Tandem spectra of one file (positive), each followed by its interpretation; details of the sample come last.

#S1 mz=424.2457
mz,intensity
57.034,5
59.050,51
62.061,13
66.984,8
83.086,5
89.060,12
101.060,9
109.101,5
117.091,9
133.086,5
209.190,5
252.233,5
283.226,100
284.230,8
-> [M+H]+ of LPE 14:1, C19H38NO7P (rule-based lipid annotation). The chain is known only by its carbons and double bonds. Eluted at 12.3 min.
Peaks:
- 57.034 C3H5O+
- 59.050 C3H7O+
- 62.061 C2H8NO+
- 83.086 C6H11+
- 89.060 C4H9O2+
- 101.060 C5H9O2+
- 109.101 C8H13+
- 117.091 C6H13O2+
- 133.086 C6H13O3+
- 209.190 C14H25O+
- 252.233 C16H30NO+ (loss of C3H9O6P)
- 283.226 C17H31O3+ (loss of C2H8NO4P)

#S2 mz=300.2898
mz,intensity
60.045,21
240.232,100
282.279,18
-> Likely formula C18H37NO2 ([M+H]+, ion C18H38NO2+). Eluted at 12.4 min.
Peaks:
- 60.045 C2H6NO+
- 240.232 C15H30NO+ (loss of C3H8O)
- 282.279 C18H36NO+ (loss of H2O)

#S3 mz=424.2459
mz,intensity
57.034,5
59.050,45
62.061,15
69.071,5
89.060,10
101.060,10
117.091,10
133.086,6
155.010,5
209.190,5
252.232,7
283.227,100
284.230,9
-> Level 3: LPE 14:1 | C19H38NO7P | [M+H]+. Eluted at 12.7 min.
Peaks:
- 57.034 C3H5O+
- 59.050 C3H7O+
- 62.061 C2H8NO+
- 69.071 C5H9+
- 89.060 C4H9O2+
- 101.060 C5H9O2+
- 117.091 C6H13O2+
- 133.086 C6H13O3+
- 155.010 C3H8O5P+
- 209.190 C14H25O+
- 252.232 C16H30NO+ (loss of C3H9O6P)
- 283.227 C17H31O3+ (loss of C2H8NO4P)

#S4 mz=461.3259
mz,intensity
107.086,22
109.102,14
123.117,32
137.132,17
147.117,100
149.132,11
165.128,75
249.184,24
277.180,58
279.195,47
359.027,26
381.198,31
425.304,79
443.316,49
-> The ion is C28H45O5+. Eluted at 12.8 min.
Peaks:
- 107.086 C8H11+
- 109.102 C8H13+
- 123.117 C9H15+
- 137.132 C10H17+
- 147.117 C11H15+
- 149.132 C11H17+
- 165.128 C11H17O+
- 277.180 C17H25O3+ (loss of C11H20O2)
- 279.195 C17H27O3+ (loss of C11H18O2)
- 443.316 C28H43O4+ (loss of H2O)

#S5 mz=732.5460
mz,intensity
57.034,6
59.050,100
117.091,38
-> Best structure, with high confidence: PPG (12), CC(O)COC(C)COC(C)COC(C)COC(C)COC(C)COC(C)COC(C)COC(C)COC(C)COC(C)COC(C)CO (C36H74O13, [M+NH4]+). Eluted at 12.9 min.
Chance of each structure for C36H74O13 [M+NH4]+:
- PPG (12), CC(O)COC(C)COC(C)COC(C)COC(C)COC(C)COC(C)COC(C)COC(C)COC(C)COC(C)COC(C)CO: 94%
- other: 6%
Peaks:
- 57.034 C3H5O+
- 59.050 C3H7O+
- 117.091 C6H13O2+

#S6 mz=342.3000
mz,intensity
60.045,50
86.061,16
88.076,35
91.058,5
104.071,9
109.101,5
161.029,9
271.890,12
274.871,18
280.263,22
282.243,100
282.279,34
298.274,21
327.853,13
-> The ion is C20H40NO3+. Eluted at 13.0 min.
Peaks:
- 60.045 C2H6NO+
- 86.061 C4H8NO+
- 88.076 C4H10NO+
- 104.071 C4H10NO2+
- 109.101 C8H13+
- 282.243 C17H32NO2+ (loss of C3H8O)
- 282.279 C18H36NO+ (loss of C2H4O2)
- 298.274 C18H36NO2+ (loss of C2H4O)

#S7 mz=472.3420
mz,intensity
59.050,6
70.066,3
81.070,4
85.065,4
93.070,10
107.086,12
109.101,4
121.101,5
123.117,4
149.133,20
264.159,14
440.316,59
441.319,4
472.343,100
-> The ion is C29H46NO4+. Eluted at 13.2 min.
Peaks:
- 59.050 C3H7O+
- 70.066 C4H8N+
- 81.070 C6H9+
- 85.065 C5H9O+
- 93.070 C7H9+
- 107.086 C8H11+
- 109.101 C8H13+
- 121.101 C9H13+
- 123.117 C9H15+
- 149.133 C11H17+
- 264.159 C15H22NO3+
- 440.316 C28H42NO3+ (loss of CH4O)
- 472.343 C29H46NO4+ precursor

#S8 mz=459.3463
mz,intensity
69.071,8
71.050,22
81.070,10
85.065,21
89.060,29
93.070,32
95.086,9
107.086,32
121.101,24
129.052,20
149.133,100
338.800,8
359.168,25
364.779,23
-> The ion is C29H47O4+. Eluted at 13.2 min.
Peaks:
- 69.071 C5H9+
- 71.050 C4H7O+
- 81.070 C6H9+
- 85.065 C5H9O+
- 93.070 C7H9+
- 95.086 C7H11+
- 107.086 C8H11+
- 121.101 C9H13+
- 149.133 C11H17+

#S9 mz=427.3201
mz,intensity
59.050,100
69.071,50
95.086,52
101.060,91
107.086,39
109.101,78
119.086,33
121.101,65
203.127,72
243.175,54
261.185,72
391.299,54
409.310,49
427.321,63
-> The ion is C28H43O3+. Eluted at 13.5 min.
Peaks:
- 59.050 C3H7O+
- 69.071 C5H9+
- 95.086 C7H11+
- 101.060 C5H9O2+
- 107.086 C8H11+
- 109.101 C8H13+
- 119.086 C9H11+
- 121.101 C9H13+
- 243.175 C17H23O+ (loss of C11H20O2)
- 261.185 C17H25O2+ (loss of C11H18O)
- 391.299 C28H39O+ (loss of 2 H2O)
- 409.310 C28H41O2+ (loss of H2O)
- 427.321 C28H43O3+ precursor

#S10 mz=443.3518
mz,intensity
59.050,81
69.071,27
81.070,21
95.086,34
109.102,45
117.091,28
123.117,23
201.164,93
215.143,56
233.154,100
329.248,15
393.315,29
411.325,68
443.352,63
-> The ion is C29H47O3+. Eluted at 13.6 min.
Peaks:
- 59.050 C3H7O+
- 69.071 C5H9+
- 81.070 C6H9+
- 95.086 C7H11+
- 109.102 C8H13+
- 117.091 C6H13O2+
- 123.117 C9H15+
- 201.164 C15H21+
- 215.143 C15H19O+
- 233.154 C15H21O2+
- 329.248 C22H33O2+ (loss of C7H14O)
- 393.315 C28H41O+ (loss of CH6O2)
- 443.352 C29H47O3+ precursor

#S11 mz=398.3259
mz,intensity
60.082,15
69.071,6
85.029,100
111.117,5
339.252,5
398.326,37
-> Fragments are those of a acylcarnitine. Mass fits CAR 16:1, C23H43NO4, as [M+H]+. Eluted at 13.6 min.
Peaks:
- 60.082 C3H10N+
- 69.071 C5H9+
- 85.029 C4H5O2+
- 111.117 C8H15+
- 398.326 C23H44NO4+ precursor

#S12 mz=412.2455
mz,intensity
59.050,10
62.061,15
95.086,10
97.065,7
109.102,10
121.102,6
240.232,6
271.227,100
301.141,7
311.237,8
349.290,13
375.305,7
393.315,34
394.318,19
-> lysophosphatidylethanolamine; LPE 13:0; C18H38NO7P; [M+H]+. Eluted at 13.7 min.
Peaks:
- 59.050 C3H7O+
- 62.061 C2H8NO+
- 95.086 C7H11+
- 97.065 C6H9O+
- 109.102 C8H13+
- 121.102 C9H13+
- 240.232 C15H30NO+ (loss of C3H9O6P)
- 271.227 C16H31O3+ (loss of C2H8NO4P)
- 311.237 C15H36O4P+ (loss of C3H3NO3)

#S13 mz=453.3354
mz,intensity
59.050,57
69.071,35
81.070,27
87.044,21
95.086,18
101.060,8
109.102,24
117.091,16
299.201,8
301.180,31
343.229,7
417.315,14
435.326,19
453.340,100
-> Precursor ion composition C30H45O3+; no structure assigned. Eluted at 13.7 min.
Peaks:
- 59.050 C3H7O+
- 69.071 C5H9+
- 81.070 C6H9+
- 87.044 C4H7O2+
- 95.086 C7H11+
- 101.060 C5H9O2+
- 109.102 C8H13+
- 117.091 C6H13O2+
- 299.201 C20H27O2+ (loss of C10H18O)
- 301.180 C19H25O3+ (loss of C11H20)
- 343.229 C22H31O3+ (loss of C8H14)
- 417.315 C30H41O+ (loss of 2 H2O)
- 435.326 C30H43O2+ (loss of H2O)
- 453.340 C30H45O3+ precursor

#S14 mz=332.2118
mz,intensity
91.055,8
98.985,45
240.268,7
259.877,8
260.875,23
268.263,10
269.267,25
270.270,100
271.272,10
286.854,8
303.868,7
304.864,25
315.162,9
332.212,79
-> Unknown. Eluted at 13.7 min.

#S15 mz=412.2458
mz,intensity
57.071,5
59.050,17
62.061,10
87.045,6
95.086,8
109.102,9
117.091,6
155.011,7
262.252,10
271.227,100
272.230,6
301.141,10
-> Lipid: LPE 13:0 (C18H38NO7P, [M+H]+). Eluted at 14.1 min.
Peaks:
- 57.071 C4H9+
- 59.050 C3H7O+
- 62.061 C2H8NO+
- 87.045 C4H7O2+
- 95.086 C7H11+
- 109.102 C8H13+
- 117.091 C6H13O2+
- 155.011 C3H8O5P+
- 271.227 C16H31O3+ (loss of C2H8NO4P)
- 301.141 C11H26O7P+ (loss of C7H13N)

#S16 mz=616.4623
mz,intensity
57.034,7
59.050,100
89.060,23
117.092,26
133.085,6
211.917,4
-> PPG (10), CC(O)COC(C)COC(C)COC(C)COC(C)COC(C)COC(C)COC(C)COC(C)COC(C)CO or a close isomer (C30H62O11, [M+NH4]+). Class: Organooxygen compounds. Eluted at 14.2 min.
Chance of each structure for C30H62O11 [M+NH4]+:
- PPG (10), CC(O)COC(C)COC(C)COC(C)COC(C)COC(C)COC(C)COC(C)COC(C)COC(C)CO: 34%
- other: 66%
Peaks:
- 57.034 C3H5O+
- 59.050 C3H7O+
- 89.060 C4H9O2+
- 117.092 C6H13O2+
- 133.085 C6H13O3+

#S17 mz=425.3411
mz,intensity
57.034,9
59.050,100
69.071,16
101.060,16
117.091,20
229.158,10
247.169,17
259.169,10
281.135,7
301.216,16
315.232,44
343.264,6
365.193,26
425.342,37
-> The ion is C29H45O2+. Eluted at 14.3 min.
Peaks:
- 57.034 C3H5O+
- 59.050 C3H7O+
- 69.071 C5H9+
- 101.060 C5H9O2+
- 117.091 C6H13O2+
- 247.169 C16H23O2+ (loss of C13H22)
- 259.169 C17H23O2+ (loss of C12H22)
- 315.232 C21H31O2+ (loss of C8H14)
- 343.264 C23H35O2+ (loss of C6H10)
- 425.342 C29H45O2+ precursor

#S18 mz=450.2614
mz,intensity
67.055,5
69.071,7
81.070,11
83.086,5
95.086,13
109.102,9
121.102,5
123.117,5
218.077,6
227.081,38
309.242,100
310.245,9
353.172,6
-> [M+H]+ of LPE 16:2, C21H40NO7P (rule-based lipid annotation). Eluted at 14.3 min.
Peaks:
- 67.055 C5H7+
- 69.071 C5H9+
- 81.070 C6H9+
- 83.086 C6H11+
- 95.086 C7H11+
- 109.102 C8H13+
- 121.102 C9H13+
- 123.117 C9H15+
- 309.242 C19H33O3+ (loss of C2H8NO4P)

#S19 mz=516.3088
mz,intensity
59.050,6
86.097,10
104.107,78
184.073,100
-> lysophosphatidylcholine; LPC 18:4; C26H46NO7P; [M+H]+. Eluted at 14.4 min.
Peaks:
- 59.050 C3H7O+
- 86.097 C5H12N+
- 104.107 C5H14NO+
- 184.073 C5H15NO4P+

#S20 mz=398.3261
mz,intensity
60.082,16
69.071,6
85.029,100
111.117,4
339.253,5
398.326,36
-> Lipid: CAR 16:1 (C23H43NO4, [M+H]+). Eluted at 14.5 min.
Peaks:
- 60.082 C3H10N+
- 69.071 C5H9+
- 85.029 C4H5O2+
- 111.117 C8H15+
- 339.253 C20H35O4+ (loss of C3H9N)
- 398.326 C23H44NO4+ precursor

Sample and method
Organism or sample type: Bathymodiolus azoricus
MS platform: Q Exactive
Preparation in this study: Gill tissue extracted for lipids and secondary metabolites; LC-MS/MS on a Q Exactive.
Sample metadata: material: gill tissue
Study: Bathymodiolus comp
Tags: metabolomics
